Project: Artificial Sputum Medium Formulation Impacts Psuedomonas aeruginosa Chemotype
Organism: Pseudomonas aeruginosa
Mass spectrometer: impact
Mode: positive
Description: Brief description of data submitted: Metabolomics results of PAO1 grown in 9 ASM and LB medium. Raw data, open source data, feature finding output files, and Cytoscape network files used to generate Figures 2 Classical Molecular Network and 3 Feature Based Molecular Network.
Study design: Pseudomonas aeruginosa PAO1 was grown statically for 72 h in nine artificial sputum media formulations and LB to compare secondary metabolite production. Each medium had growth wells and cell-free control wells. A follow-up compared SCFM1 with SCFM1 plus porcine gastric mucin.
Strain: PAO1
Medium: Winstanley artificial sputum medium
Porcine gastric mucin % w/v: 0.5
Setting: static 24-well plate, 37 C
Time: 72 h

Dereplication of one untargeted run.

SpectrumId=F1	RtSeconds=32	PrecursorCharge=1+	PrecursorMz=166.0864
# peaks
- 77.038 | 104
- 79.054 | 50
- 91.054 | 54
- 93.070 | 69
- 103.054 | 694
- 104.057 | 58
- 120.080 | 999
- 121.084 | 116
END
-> C9H11NO2, seen as [M+H]+. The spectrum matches Phenylalanine, NC(Cc1ccccc1)C(=O)O (MSI level 2). Belongs to Carboxylic acids and derivatives.
Annotated peaks: 79.054 = C6H7+ from *c1ccccc1; 91.054 = C7H7+ benzyl/tropylium; 93.070 = C7H9+ from *Cc1ccccc1; 103.054 = C8H7+ loss of CH5NO2; 120.080 = C8H10N+ phenylalanine immonium

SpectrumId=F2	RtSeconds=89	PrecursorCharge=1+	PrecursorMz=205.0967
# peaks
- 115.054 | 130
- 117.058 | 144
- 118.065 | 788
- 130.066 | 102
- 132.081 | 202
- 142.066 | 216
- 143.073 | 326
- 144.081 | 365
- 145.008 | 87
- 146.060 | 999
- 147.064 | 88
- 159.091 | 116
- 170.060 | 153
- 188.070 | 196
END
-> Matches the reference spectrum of Tryptophan. Formula C11H12N2O2, ion [M+H]+, structure NC(Cc1c[nH]c2ccccc12)C(=O)O. Compound class: Organoheterocyclic compounds > Indoles and derivatives.
Annotated peaks: 115.054 = C9H7+ loss of C2H6N2O2; 117.058 = C8H7N+•; 118.065 = C8H8N+ from *c1c[nH]c2ccccc12; 130.066 = C9H8N+ indolylmethyl (quinolinium); 132.081 = C9H10N+ from *Cc1c[nH]c2ccccc12; 142.066 = C10H8N+ loss of CH5NO2; 143.073 = C10H9N+•; 144.081 = C10H10N+ loss of CH3NO2; 146.060 = C9H8NO+ loss of C2H5NO; 159.091 = C10H11N2+ tryptophan immonium; 170.060 = C11H8NO+ loss of H2O + NH3; 188.070 = C11H10NO2+ loss of NH3

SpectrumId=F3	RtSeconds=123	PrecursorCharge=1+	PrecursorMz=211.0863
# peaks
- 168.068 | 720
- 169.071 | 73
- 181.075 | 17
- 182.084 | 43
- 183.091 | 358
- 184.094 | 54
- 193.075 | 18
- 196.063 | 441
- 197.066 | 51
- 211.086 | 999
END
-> [M+H]+ of Pyocyanin (C13H10N2O); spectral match. Cn1c2cccc(=O)c-2nc2ccccc21. Compound class: Organoheterocyclic compounds > Diazanaphthalenes.
Annotated peaks: 168.068 = C11H8N2+•; 181.075 = C12H9N2+ loss of CH2O; 183.091 = C12H11N2+ loss of CO; 193.075 = C13H9N2+ loss of H2O; 196.063 = C12H8N2O+•; 211.086 = C13H11N2O+ precursor

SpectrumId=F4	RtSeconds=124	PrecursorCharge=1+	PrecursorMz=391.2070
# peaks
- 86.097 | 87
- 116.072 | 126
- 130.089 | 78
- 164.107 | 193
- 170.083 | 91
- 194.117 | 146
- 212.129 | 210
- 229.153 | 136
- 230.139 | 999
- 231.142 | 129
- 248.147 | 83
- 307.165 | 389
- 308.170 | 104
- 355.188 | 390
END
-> C17H31N2O8+; most likely C17H30N2O8 as [M+H]+. No structure assigned. Likely class: Carboxylic acids and derivatives. Confidence 0.90.
Structure candidates for C17H30N2O8 [M+H]+, most likely first: 17% CC(C)CC(NCC(=O)C(O)C(O)C(O)CO)C(=O)N1CCCC1C(=O)O (in silico); 3% CCC(C)C(NCC(=O)C(O)C(O)C(O)CO)C(=O)N1CCCC1C(=O)O (in silico); 80% none of these
Annotated peaks: 86.097 = C5H12N+; 164.107 = C10H14NO+; 194.117 = C11H16NO2+; 212.129 = C11H18NO3+; 230.139 = C11H20NO4+; 307.165 = C16H23N2O4+ loss of CH8O4

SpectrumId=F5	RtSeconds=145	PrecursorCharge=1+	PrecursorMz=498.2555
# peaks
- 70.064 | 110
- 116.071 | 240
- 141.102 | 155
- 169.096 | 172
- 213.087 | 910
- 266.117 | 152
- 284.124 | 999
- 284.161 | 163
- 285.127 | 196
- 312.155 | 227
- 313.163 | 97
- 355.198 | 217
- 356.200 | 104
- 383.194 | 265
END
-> C22H36N5O8+; most likely C22H35N5O8 as [M+H]+. No structure assigned. Likely class: Polypeptides. Confidence 0.93.
Structure candidates for C22H35N5O8 [M+H]+, most likely first: 20% CC(N)C(=O)N1CCCC1C(=O)NC(CC(=O)O)C(=O)NC(C(=O)N1CCCC1C(=O)O)C(C)C (in silico); 80% none of these
Annotated peaks: 70.064 = C4H8N+; 116.071 = C5H10NO2+; 141.102 = C7H13N2O+; 169.096 = C6H11N5O+•; 213.087 = C9H13N2O4+; 266.117 = C17H16NO2+; 284.124 = C12H18N3O5+; 284.161 = C13H22N3O4+; 312.155 = C14H22N3O5+; 355.198 = C16H27N4O5+

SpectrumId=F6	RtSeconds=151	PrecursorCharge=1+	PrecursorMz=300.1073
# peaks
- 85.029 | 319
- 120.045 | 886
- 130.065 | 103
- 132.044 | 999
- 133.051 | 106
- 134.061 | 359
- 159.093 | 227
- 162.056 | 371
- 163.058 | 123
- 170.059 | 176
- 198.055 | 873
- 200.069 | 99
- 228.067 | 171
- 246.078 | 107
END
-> C13H18NO7+; most likely C13H17NO7 as [M+H]+. No structure assigned. Confidence 0.96.
Structure candidates for C13H17NO7 [M+H]+, most likely first: 41% O=C(O)c1ccccc1NC1OC(CO)C(O)C(O)C1O; 14% 2-[(3,4,5,6-tetrahydroxy-2-oxohexyl)amino]benzoic acid, O=C(O)c1ccccc1NCC(=O)C(O)C(O)C(O)CO; 45% none of these
Annotated peaks: 85.029 = C4H5O2+; 120.045 = C7H6NO+; 130.065 = C9H8N+; 132.044 = C8H6NO+; 133.051 = C8H7NO+•; 134.061 = C8H8NO+; 170.059 = C11H8NO+; 198.055 = C12H8NO2+

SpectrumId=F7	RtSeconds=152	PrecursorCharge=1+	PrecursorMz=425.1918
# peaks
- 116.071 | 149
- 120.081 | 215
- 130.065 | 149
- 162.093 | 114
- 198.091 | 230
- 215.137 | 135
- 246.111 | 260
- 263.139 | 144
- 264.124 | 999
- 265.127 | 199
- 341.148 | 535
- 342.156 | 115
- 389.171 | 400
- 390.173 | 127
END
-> C20H29N2O8+; most likely C20H28N2O8 as [M+H]+. No structure assigned. Likely class: Carboxylic acids and derivatives. Confidence 0.96.
Structure candidates for C20H28N2O8 [M+H]+, most likely first: 19% O=C(CNC(Cc1ccccc1)C(=O)N1CCCC1C(=O)O)C(O)C(O)C(O)CO (in silico); 4% O=C(O)C1CCCN1C(=O)C(Cc1ccccc1)NCC1(O)OC(CO)C(O)C1O (in silico); 77% none of these
Annotated peaks: 116.071 = C5H10NO2+; 120.081 = C8H10N+; 130.065 = C9H8N+; 198.091 = C13H12NO+; 263.139 = C14H19N2O3+; 264.124 = C14H18NO4+; 341.148 = C19H21N2O4+ loss of CH8O4; 342.156 = C16H24NO7+ loss of C4H5NO; 389.171 = C20H25N2O6+ loss of 2 H2O

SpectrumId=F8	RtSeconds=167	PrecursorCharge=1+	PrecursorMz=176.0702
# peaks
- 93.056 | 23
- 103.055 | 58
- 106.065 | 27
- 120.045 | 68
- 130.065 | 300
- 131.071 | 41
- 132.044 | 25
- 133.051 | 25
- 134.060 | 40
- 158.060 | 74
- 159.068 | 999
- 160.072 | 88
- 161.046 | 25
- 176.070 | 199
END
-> C10H10NO2+; most likely C10H9NO2 as [M+H]+. No structure assigned. Likely class: Quinolines and derivatives. Confidence 0.98.
Structure candidates for C10H9NO2 [M+H]+, most likely first: 46% 1-hydroxy-2-methylquinolin-4-one, Cc1cc(=O)c2ccccc2n1O; 54% none of these
Annotated peaks: 103.055 = C8H7+ loss of C2H3NO2; 120.045 = C7H6NO+ loss of C3H4O; 130.065 = C9H8N+ loss of CH2O2; 134.060 = C8H8NO+ loss of C2H2O; 158.060 = C10H8NO+ loss of H2O; 159.068 = C10H9NO+•; 176.070 = C10H10NO2+ precursor

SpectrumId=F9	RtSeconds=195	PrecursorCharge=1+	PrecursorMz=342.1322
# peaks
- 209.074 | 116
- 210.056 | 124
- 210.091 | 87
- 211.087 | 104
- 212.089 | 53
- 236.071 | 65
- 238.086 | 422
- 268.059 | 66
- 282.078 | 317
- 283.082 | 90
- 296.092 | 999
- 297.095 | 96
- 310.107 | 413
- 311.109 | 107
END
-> Ion formula C19H20NO5+; adduct and structure open. Confidence 0.98.
Annotated peaks: 210.056 = C13H8NO2+; 210.091 = C14H12NO+; 236.071 = C15H10NO2+; 238.086 = C15H12NO2+; 268.059 = C15H10NO4+ loss of C4H10O; 296.092 = C17H14NO4+ loss of C2H6O; 310.107 = C18H16NO4+ loss of CH4O

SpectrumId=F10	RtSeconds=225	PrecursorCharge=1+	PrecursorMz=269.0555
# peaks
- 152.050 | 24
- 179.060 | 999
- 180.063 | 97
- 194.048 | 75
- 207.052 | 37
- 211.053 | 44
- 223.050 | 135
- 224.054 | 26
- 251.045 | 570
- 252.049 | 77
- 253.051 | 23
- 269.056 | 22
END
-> [M+H]+ of C14H8N2O4. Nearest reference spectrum Phenazine-1,6-dicarboxylic acid, O=C(O)c1cccc2nc3c(C(=O)O)cccc3nc12; the fit is partial, so an isomer is as likely. Belongs to Diazanaphthalenes.
Annotated peaks: 152.050 = C11H6N+; 179.060 = C12H7N2+ loss of C2H2O4; 223.050 = C13H7N2O2+ loss of CH2O2; 269.056 = C14H9N2O4+ precursor

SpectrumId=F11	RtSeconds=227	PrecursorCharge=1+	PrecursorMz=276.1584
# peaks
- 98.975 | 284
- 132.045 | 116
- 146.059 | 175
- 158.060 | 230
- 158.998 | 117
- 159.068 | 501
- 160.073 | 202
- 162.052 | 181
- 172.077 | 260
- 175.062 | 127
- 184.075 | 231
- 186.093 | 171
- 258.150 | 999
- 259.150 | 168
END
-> Ion formula C16H22NO3+; adduct and structure open. Confidence 0.92.
Structure candidates for C16H21NO3 [M+H]+, most likely first: 15% 3-Heptyl-3-hydroxy-2,4(1H,3H)-quinoline-dione, CCCCCCCC1(O)C(=O)c2ccccc2N=C1O; 3% CCC(O)C(O)CCCc1cc(=O)c2ccccc2[nH]1 (in silico); 82% none of these
Annotated peaks: 146.059 = C9H8NO+; 158.060 = C10H8NO+; 159.068 = C10H9NO+•; 175.062 = C10H9NO2+•; 258.150 = C16H20NO2+ loss of H2O

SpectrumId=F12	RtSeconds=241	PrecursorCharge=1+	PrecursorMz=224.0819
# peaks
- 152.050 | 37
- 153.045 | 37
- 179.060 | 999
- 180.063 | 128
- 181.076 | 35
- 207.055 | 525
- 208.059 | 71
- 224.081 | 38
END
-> [M+H]+, C13H9N3O, NC(=O)c1cccc2nc3ccccc3nc12, phenazine-1-carboxamide [level 2]. Class: Organoheterocyclic compounds > Diazanaphthalenes.
Annotated peaks: 152.050 = C11H6N+ loss of C2H4N2O; 179.060 = C12H7N2+ loss of CH3NO; 207.055 = C13H7N2O+ loss of NH3; 224.081 = C13H10N3O+ precursor

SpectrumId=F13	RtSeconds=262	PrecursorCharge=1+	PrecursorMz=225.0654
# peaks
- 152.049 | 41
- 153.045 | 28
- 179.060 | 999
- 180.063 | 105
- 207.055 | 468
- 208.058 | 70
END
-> [M+H]+, C13H8N2O2, O=C(O)c1cccc2nc3ccccc3nc12, phenazine-1-carboxylic acid [level 2]. Class: Organoheterocyclic compounds > Diazanaphthalenes.
Annotated peaks: 152.049 = C11H6N+ loss of C2H3NO2; 179.060 = C12H7N2+ loss of CH2O2; 207.055 = C13H7N2O+ loss of H2O

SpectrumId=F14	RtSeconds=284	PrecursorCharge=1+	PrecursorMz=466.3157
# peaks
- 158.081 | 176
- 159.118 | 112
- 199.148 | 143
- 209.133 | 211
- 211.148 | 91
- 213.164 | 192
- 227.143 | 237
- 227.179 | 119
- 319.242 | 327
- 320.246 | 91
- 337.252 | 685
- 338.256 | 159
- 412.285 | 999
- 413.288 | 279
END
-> Putatively glycocholic acid (C26H43NO6, [M+H]+): CC(CCC(=O)NCC(=O)O)C1CCC2C3C(O)CC4CC(O)CCC4(C)C3CC(O)C12C The spectrum does not separate it from glycohyocholic acid (CC(CCC(=O)NCC(=O)O)C1CCC2C3C(O)C(O)C4CC(O)CCC4(C)C3CCC12C). Belongs to Steroids and steroid derivatives.
Annotated peaks: 158.081 = C7H12NO3+; 159.118 = C12H15+; 199.148 = C15H19+; 209.133 = C16H17+; 211.148 = C16H19+; 213.164 = C16H21+; 227.143 = C16H19O+; 227.179 = C17H23+; 319.242 = C24H31+; 337.252 = C24H33O+; 412.285 = C26H38NO3+ loss of 3 H2O

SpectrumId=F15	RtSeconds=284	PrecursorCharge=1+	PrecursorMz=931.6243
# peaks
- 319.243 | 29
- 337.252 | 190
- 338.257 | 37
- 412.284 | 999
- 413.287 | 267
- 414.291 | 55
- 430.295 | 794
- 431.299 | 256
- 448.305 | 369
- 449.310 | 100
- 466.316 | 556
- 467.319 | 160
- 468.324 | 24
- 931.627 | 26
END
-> Ion formula C52H87N2O12+; adduct and structure open. Likely class: Steroids and steroid derivatives. Confidence 1.00.
Annotated peaks: 337.252 = C24H33O+; 412.284 = C26H38NO3+; 430.295 = C26H40NO4+; 448.305 = C26H42NO5+; 466.316 = C26H44NO6+; 931.627 = C52H87N2O12+ precursor

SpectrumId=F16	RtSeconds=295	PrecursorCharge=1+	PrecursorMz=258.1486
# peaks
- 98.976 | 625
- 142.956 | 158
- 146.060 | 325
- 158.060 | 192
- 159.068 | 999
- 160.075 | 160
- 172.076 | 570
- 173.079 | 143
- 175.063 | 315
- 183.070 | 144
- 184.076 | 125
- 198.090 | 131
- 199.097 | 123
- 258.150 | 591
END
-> C16H20NO2+; most likely C16H19NO2 as [M+H]+. No structure assigned. Likely class: Quinolines and derivatives. Confidence 0.93.
Annotated peaks: 146.060 = C9H8NO+; 158.060 = C10H8NO+; 159.068 = C10H9NO+•; 160.075 = C10H10NO+ loss of C6H10O; 172.076 = C11H10NO+ loss of C5H10O; 175.063 = C10H9NO2+•; 184.076 = C12H10NO+ loss of C4H10O; 198.090 = C13H12NO+ loss of C3H8O; 258.150 = C16H20NO2+ precursor

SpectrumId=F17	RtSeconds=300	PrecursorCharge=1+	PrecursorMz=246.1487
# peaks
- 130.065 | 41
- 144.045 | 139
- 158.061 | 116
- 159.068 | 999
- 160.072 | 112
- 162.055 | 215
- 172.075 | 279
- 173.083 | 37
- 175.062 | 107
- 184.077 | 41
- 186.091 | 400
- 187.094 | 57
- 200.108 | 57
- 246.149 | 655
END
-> C15H20NO2+; most likely C15H19NO2 as [M+H]+. No structure assigned. Likely class: Quinolines and derivatives. Confidence 0.99.
Structure candidates for C15H19NO2 [M+H]+, most likely first: 47% 2-hexyl-1-hydroxyquinolin-4-one, CCCCCCc1cc(=O)c2ccccc2n1O; 53% none of these
Annotated peaks: 130.065 = C9H8N+; 144.045 = C9H6NO+; 158.061 = C10H8NO+ loss of C5H12O; 159.068 = C10H9NO+•; 162.055 = C9H8NO2+ loss of C6H12; 172.075 = C11H10NO+ loss of C4H10O; 175.062 = C10H9NO2+•; 186.091 = C12H12NO+ loss of C3H8O; 246.149 = C15H20NO2+ precursor

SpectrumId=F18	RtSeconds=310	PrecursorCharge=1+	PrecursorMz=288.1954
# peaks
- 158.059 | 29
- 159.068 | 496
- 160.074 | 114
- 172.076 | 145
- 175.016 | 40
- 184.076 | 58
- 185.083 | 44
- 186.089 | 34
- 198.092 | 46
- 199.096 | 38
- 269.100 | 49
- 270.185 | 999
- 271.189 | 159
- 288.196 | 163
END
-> Ion formula C18H26NO2+; adduct and structure open. Likely class: Quinolines and derivatives. Confidence 1.00.
Annotated peaks: 159.068 = C10H9NO+•; 172.076 = C11H10NO+; 270.185 = C18H24NO+ loss of H2O; 288.196 = C18H26NO2+ precursor

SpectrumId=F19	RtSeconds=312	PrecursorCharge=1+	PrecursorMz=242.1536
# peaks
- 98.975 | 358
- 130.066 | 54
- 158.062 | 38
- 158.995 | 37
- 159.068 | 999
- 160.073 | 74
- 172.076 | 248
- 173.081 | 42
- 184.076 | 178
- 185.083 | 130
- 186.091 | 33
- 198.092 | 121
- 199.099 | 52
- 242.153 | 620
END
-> Ion formula C16H20NO+; adduct and structure open. Likely class: Quinolines and derivatives. Confidence 1.00.
Annotated peaks: 130.066 = C9H8N+; 159.068 = C10H9NO+•; 172.076 = C11H10NO+ loss of C5H10; 184.076 = C12H10NO+ loss of C4H10; 185.083 = C12H11NO+•; 198.092 = C13H12NO+ loss of C3H8; 242.153 = C16H20NO+ precursor

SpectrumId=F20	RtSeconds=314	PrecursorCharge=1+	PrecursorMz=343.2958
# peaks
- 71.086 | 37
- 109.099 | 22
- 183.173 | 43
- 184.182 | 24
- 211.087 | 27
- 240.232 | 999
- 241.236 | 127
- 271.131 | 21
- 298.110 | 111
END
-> Ion formula C19H39N2O3+; adduct and structure open. Likely class: Carboxylic acids and derivatives. Confidence 1.00.
Annotated peaks: 183.173 = C12H23O+; 240.232 = C15H30NO+

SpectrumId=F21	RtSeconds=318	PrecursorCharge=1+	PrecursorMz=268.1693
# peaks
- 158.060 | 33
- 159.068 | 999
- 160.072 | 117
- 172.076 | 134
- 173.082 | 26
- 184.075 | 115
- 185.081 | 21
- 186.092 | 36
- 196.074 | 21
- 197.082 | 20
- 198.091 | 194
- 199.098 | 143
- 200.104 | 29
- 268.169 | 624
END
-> C18H22NO+; most likely C18H21NO as [M+H]+. No structure assigned. Likely class: Quinolines and derivatives. Confidence 0.94.
Structure candidates for C18H21NO [M+H]+, most likely first: 30% 2-nona-3,6-dienyl-1H-quinolin-4-one, CCC=CCC=CCCc1cc(=O)c2ccccc2[nH]1; 70% none of these
Annotated peaks: 159.068 = C10H9NO+•; 172.076 = C11H10NO+ loss of C7H12; 184.075 = C12H10NO+ loss of C6H12; 198.091 = C13H12NO+ loss of C5H10; 199.098 = C13H13NO+•; 268.169 = C18H22NO+ precursor

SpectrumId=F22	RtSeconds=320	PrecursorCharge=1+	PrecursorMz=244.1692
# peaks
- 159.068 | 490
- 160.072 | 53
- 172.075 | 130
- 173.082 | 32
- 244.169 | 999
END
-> HHQ, CCCCCCCc1cc(=O)c2ccccc2[nH]1; C16H21NO, [M+H]+. No standard was run. Likely class: Quinolines and derivatives. Confidence 1.00.
Structure candidates for C16H21NO [M+H]+, most likely first: 100% HHQ, CCCCCCCc1cc(=O)c2ccccc2[nH]1; 0% none of these
Annotated peaks: 159.068 = C10H9NO+•; 172.075 = C11H10NO+ from *CCc1cc(=O)c2ccccc2[nH]1; 244.169 = C16H22NO+ precursor

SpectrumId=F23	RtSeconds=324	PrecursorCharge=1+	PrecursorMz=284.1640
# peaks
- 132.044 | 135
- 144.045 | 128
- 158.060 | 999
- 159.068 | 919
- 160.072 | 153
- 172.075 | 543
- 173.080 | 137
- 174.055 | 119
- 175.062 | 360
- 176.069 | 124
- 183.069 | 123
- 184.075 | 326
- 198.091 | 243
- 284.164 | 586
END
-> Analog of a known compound (CCCCCC=CCc1c(C)c(O)c2ccccc2[n+]1[O-]); mass difference -2.0157, -H2. Ion C18H22NO2+, neutral C18H21NO2. Suggests two fewer hydrogens (one more ring or double bond). Treat the relationship as a lead only.
Annotated peaks: 132.044 = C8H6NO+; 144.045 = C9H6NO+; 158.060 = C10H8NO+; 159.068 = C10H9NO+•; 172.075 = C11H10NO+; 174.055 = C10H8NO2+; 175.062 = C10H9NO2+•; 184.075 = C12H10NO+; 198.091 = C13H12NO+ loss of C5H10O; 284.164 = C18H22NO2+ precursor

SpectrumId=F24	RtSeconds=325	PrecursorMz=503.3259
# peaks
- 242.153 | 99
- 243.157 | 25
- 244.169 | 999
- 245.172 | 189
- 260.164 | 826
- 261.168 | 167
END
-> Unknown.

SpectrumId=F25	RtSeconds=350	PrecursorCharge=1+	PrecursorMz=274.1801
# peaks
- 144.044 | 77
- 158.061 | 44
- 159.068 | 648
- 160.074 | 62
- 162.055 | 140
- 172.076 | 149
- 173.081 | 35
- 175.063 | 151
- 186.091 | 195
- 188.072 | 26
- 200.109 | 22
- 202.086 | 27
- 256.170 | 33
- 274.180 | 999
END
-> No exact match. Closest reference: a known compound, CCCCCC=CCc1c(C)c(O)c2ccccc2[n+]1[O-] ([M+H]+ 286.1802), shifted by -12.0000 (-C). So [M+H]+ of C17H23NO2. Treat the relationship as a lead only.
Annotated peaks: 144.044 = C9H6NO+; 159.068 = C10H9NO+•; 162.055 = C9H8NO2+; 172.076 = C11H10NO+; 175.063 = C10H9NO2+•; 186.091 = C12H12NO+ loss of C5H12O; 202.086 = C12H12NO2+ loss of C5H12; 256.170 = C17H22NO+ loss of H2O; 274.180 = C17H24NO2+ precursor

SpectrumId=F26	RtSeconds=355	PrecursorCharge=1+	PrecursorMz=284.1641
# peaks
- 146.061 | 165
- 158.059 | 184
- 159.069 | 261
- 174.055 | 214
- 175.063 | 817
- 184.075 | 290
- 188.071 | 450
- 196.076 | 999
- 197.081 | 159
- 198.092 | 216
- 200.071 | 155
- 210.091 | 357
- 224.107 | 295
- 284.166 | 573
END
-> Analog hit: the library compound | CCCCCC=CCc1c(C)c(O)c2ccccc2[n+]1[O-] | [M+H]+ | delta -2.0157 | -H2. So [M+H]+ of C18H21NO2. Reads as two fewer hydrogens (one more ring or double bond). The scaffold is a hypothesis.
Annotated peaks: 146.061 = C9H8NO+; 158.059 = C10H8NO+; 174.055 = C10H8NO2+; 175.063 = C10H9NO2+•; 184.075 = C12H10NO+; 188.071 = C11H10NO2+ loss of C7H12; 196.076 = C13H10NO+ loss of C5H12O; 200.071 = C12H10NO2+ loss of C6H12; 210.091 = C14H12NO+ loss of C4H10O; 224.107 = C15H14NO+ loss of C3H8O; 284.166 = C18H22NO2+ precursor

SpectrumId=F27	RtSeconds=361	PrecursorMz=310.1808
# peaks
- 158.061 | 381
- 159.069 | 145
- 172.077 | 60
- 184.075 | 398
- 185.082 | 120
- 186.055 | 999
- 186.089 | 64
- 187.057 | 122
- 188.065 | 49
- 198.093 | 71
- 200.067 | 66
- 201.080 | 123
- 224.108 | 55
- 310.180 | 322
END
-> No annotation.

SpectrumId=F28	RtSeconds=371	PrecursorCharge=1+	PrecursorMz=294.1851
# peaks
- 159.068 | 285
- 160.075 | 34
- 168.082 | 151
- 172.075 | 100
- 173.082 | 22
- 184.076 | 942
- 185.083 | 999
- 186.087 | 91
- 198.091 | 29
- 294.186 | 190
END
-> C20H24NO+ fits the precursor and fragments; [M+H]+ of C20H23NO. Structure not assigned.
Annotated peaks: 159.068 = C10H9NO+•; 172.075 = C11H10NO+; 184.076 = C12H10NO+; 185.083 = C12H11NO+•; 294.186 = C20H24NO+ precursor

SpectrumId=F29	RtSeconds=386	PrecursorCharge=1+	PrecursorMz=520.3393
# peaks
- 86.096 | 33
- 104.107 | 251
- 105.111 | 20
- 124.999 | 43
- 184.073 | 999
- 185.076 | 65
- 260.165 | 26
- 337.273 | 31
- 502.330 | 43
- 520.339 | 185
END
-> Level 3: LPC 18:2 | C26H50NO7P | [M+H]+.
Annotated peaks: 104.107 = C5H14NO+; 124.999 = C2H6O4P+; 184.073 = C5H15NO4P+; 502.330 = C26H49NO6P+ loss of H2O; 520.339 = C26H51NO7P+ precursor

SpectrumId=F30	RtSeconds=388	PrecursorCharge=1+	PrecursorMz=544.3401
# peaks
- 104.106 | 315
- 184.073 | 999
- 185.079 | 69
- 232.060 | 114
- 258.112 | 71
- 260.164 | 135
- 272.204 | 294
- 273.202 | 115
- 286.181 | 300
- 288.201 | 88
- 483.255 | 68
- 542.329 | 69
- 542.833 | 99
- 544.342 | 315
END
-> Level 3: LPC 20:4 | C28H50NO7P | [M+H]+.
Annotated peaks: 184.073 = C5H15NO4P+; 232.060 = C12H10NO4+; 258.112 = C15H16NO3+; 260.164 = C16H22NO2+; 286.181 = C18H24NO2+; 544.342 = C28H51NO7P+ precursor

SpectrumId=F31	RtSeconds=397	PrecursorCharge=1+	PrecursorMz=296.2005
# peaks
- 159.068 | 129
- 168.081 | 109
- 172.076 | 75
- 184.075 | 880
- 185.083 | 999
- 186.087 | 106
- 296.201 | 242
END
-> The ion is best explained as C20H26NO+.
Annotated peaks: 159.068 = C10H9NO+•; 168.081 = C12H10N+; 172.076 = C11H10NO+; 184.075 = C12H10NO+; 185.083 = C12H11NO+•; 296.201 = C20H26NO+ precursor

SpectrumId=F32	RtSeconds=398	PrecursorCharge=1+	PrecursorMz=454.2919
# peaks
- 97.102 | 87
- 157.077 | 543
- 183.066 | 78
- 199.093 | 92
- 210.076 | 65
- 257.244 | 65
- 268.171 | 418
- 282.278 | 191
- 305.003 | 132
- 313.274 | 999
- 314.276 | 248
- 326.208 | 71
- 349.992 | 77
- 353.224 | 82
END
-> [M+H]+ of LPE 16:0, C21H44NO7P (rule-based lipid annotation).
Annotated peaks: 183.066 = C9H11O4+; 210.076 = C10H12NO4+; 282.278 = C18H36NO+; 313.274 = C19H37O3+; 326.208 = C14H33NO5P+; 353.224 = C20H34O3P+

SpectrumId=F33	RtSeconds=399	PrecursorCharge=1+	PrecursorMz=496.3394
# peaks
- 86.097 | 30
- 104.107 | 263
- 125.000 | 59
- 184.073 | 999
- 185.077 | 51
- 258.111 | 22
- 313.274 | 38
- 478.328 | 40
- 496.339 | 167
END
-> Level 3: LPC 16:0 | C24H50NO7P | [M+H]+.
Annotated peaks: 104.107 = C5H14NO+; 125.000 = C2H6O4P+; 184.073 = C5H15NO4P+; 478.328 = C24H49NO6P+ loss of H2O; 496.339 = C24H51NO7P+ precursor
